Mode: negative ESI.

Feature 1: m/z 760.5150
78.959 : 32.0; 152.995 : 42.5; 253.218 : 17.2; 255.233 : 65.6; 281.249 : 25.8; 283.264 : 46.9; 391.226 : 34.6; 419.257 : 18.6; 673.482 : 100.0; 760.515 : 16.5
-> phosphatidylserine; PS 34:1; C40H76NO10P; [M-H]-. Eluted at 150 s. Collision energy 30.

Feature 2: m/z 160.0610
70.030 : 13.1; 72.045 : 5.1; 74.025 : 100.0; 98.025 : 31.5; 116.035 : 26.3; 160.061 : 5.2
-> [M-H]- of C6H11NO4; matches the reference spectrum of CC(O)=NC(C(=O)O)C(C)O. Eluted at 256 s. Collision energy 30.

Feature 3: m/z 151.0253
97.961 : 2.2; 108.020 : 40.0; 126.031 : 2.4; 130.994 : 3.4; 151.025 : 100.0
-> Likely formula C5H4N4O2 ([M-H]-, ion C5H3N4O2-). Confidence 0.98. Eluted at 206 s. Collision energy 30.
Possible structures for C5H4N4O2 [M-H]- (probability): Oxypurinol, O=c1nc2[nH][nH]cc-2c(=O)[nH]1 (18%); not listed (82%)

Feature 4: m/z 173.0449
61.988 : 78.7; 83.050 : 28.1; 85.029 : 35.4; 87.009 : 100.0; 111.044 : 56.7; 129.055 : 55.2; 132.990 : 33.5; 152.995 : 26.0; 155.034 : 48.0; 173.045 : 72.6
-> Composition C7H9O5-; not identified further. Confidence 0.98. Eluted at 219 s. Collision energy 30.

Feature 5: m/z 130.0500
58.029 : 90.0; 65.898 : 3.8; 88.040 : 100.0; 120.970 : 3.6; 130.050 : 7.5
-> Composition C5H8NO3-; not identified further. Class: Carboxylic acids and derivatives. Confidence 1.00. Eluted at 301 s. Collision energy 30.

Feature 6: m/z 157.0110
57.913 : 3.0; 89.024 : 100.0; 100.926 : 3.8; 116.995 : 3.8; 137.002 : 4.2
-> No confident match or formula. Eluted at 179 s. Collision energy 30.

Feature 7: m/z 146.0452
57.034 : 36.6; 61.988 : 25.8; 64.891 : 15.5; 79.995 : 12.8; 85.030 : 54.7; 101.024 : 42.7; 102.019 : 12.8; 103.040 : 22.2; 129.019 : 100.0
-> Composition C5H8NO4-; not identified further. Confidence 1.00. Eluted at 288 s. Collision energy 30.

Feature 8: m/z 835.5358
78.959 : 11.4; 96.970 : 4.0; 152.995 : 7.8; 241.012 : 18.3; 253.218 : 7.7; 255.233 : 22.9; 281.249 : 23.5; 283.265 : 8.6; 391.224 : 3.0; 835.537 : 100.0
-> [M-H]- of PI 34:1, C43H81O13P (rule-based lipid annotation). Sum composition; the individual chains are not resolved. Eluted at 167 s. Collision energy 30.

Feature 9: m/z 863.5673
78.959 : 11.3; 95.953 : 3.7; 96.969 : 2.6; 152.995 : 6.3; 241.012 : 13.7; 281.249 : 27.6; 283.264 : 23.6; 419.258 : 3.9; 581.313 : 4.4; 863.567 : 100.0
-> Fragments are those of a phosphatidylinositol. Mass fits PI 18:0_18:1, C45H85O13P, as [M-H]-. Chain lengths come from the fragments; sn-positions and double-bond positions are open. Eluted at 166 s. Collision energy 30.

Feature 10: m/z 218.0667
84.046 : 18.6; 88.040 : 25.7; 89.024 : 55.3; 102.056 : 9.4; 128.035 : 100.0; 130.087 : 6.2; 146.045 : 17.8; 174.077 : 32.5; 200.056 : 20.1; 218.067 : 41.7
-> Composition C8H12NO6-; not identified further. Class: Carboxylic acids and derivatives. Confidence 0.98. Eluted at 299 s. Collision energy 30.

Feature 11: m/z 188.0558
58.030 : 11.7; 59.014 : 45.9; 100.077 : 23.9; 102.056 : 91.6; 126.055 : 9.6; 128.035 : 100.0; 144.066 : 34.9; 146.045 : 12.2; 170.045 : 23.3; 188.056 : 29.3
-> Putatively N-acetyl-dl-glutamic acid (C7H11NO5, [M-H]-): CC(O)=NC(CCC(=O)O)C(=O)O. Belongs to Carboxylic acids and derivatives. Eluted at 281 s. Collision energy 30.

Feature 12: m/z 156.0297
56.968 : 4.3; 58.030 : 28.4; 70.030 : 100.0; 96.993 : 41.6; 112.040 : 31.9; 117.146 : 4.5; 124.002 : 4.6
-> Composition C6H6NO4-; not identified further. Confidence 1.00. Eluted at 300 s. Collision energy 30.

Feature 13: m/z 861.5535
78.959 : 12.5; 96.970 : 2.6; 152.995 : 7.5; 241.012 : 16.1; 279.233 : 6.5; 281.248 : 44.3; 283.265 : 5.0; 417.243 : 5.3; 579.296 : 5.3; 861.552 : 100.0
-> phosphatidylinositol; PI 18:1_18:1; C45H83O13P; [M-H]-. Eluted at 161 s. Collision energy 30.

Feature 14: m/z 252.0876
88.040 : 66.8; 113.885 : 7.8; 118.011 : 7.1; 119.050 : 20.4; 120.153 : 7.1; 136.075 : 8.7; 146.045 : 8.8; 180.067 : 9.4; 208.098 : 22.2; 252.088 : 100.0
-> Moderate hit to N-Lactoyl-tyrosine (N-Lac-Tyr), CC(O)C(O)=NC(Cc1ccc(O)cc1)C(=O)O; C12H15NO5 as [M-H]-. The formula is firmer than the structure. Eluted at 155 s. Collision energy 30.

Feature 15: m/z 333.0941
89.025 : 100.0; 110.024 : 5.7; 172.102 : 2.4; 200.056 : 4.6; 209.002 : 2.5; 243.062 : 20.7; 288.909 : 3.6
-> Composition C12H17N2O9-; not identified further. Confidence 0.96. Eluted at 192 s. Collision energy 30.

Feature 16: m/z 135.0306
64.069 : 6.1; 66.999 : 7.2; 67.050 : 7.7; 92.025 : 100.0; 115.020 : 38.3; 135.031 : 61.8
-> Composition C5H3N4O-; not identified further. Confidence 0.92. Eluted at 183 s. Collision energy 30.

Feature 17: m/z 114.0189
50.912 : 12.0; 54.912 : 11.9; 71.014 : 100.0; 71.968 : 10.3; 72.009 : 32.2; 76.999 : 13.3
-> Likely formula C4H5NO3 ([M-H]-, ion C4H4NO3-). Confidence 0.91. Eluted at 302 s. Collision energy 30.
Possible structures for C4H5NO3 [M-H]- (probability): N-Hydroxysuccinimide, O=C1CCC(=O)N1O (31%); 4-oxoazetidine-2-carboxylic acid, O=C1CC(C(=O)O)N1 (11%); not listed (58%)

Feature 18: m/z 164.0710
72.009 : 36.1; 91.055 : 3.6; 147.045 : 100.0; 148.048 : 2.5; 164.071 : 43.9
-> Phenylalanine, NC(Cc1ccccc1)C(=O)O; C9H11NO2, [M-H]-. No standard was run. Confidence 0.97. Eluted at 291 s. Collision energy 30.
Possible structures for C9H11NO2 [M-H]- (probability): Phenylalanine, NC(Cc1ccccc1)C(=O)O (97%); not listed (3%)

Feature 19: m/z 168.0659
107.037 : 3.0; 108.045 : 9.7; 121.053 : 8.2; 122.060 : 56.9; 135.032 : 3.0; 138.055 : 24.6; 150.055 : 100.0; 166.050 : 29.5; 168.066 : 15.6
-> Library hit: pyridoxine; C8H11NO3; [M-H]-; Cc1ncc(CO)c(CO)c1O. Eluted at 155 s. Collision energy 30.

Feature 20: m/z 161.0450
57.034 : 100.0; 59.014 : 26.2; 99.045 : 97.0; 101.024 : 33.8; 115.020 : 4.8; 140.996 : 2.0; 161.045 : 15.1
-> Composition C6H9O5-; not identified further. Class: Fatty Acyls. Confidence 1.00. Eluted at 160 s. Collision energy 30.

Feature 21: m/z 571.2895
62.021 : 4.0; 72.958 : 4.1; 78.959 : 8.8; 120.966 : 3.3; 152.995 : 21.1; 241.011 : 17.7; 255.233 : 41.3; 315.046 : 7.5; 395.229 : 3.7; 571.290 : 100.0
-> LPI 16:0, C25H49O12P, [M-H]-; lysophosphatidylinositol by its class-specific fragments. The spectrum gives chain length, not branching or attachment site. Eluted at 289 s. Collision energy 30.

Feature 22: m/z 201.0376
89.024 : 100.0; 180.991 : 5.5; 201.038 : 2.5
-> No confident match or formula. Eluted at 230 s. Collision energy 30.

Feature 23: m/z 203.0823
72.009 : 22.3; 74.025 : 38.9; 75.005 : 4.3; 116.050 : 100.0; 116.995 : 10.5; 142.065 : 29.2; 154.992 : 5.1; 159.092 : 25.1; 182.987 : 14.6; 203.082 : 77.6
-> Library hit: Tryptophan; C11H12N2O2; [M-H]-; NC(Cc1c[nH]c2ccccc12)C(=O)O. Eluted at 291 s. Collision energy 30.

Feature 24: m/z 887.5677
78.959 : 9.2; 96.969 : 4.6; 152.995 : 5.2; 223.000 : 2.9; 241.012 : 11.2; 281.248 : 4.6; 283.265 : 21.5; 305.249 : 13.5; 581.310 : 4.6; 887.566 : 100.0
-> Head-group and chain ions give phosphatidylinositol: PI 18:0_20:3, C47H85O13P, [M-H]-. Eluted at 158 s. Collision energy 30.

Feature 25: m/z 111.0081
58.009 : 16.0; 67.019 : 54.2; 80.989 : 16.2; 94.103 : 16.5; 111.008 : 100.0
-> Likely formula C5H4O3 ([M-H]-, ion C5H3O3-). Confidence 0.91. Eluted at 162 s. Collision energy 30.
Possible structures for C5H4O3 [M-H]- (probability): 3-Furoic acid, O=C(O)c1ccoc1 (32%); 2-Furoic acid, O=C(O)c1ccco1 (9%); Itaconic anhydride, C=C1CC(=O)OC1=O (6%); not listed (53%)

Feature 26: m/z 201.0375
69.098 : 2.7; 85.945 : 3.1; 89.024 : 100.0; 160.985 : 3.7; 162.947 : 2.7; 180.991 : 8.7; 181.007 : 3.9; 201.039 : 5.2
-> Not annotated. Eluted at 209 s. Collision energy 30.

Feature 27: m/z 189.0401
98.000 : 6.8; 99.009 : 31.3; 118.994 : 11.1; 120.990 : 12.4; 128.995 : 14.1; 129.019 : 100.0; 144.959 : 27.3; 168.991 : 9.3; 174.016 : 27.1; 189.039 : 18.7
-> Composition C7H9O6-; not identified further. Confidence 0.97. Eluted at 250 s. Collision energy 30.

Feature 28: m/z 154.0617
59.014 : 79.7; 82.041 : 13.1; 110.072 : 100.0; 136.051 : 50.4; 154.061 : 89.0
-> Composition C6H8N3O2-; not identified further. Class: Azoles. Confidence 0.94. Eluted at 295 s. Collision energy 30.

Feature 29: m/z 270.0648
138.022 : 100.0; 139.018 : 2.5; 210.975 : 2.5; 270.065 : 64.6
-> Formula only (level 4): C9H13ClF3N3O, [M-H]-. Eluted at 257 s. Collision energy 30.

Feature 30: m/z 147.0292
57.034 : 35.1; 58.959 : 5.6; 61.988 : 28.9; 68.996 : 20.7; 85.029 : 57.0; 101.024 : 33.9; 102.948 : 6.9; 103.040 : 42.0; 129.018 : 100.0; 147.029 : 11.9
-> Composition C5H7O5-; not identified further. Class: Hydroxy acids and derivatives. Confidence 0.92. Eluted at 287 s. Collision energy 30.

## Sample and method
MS platform: Thermo Q Exactive HF hybrid Orbitrap
Sample: run type: pooled QC; chromatography: HILIC; XBridge BEH Amide (100 x 2.1mm,2.5um); material: HEK cells
Dataset: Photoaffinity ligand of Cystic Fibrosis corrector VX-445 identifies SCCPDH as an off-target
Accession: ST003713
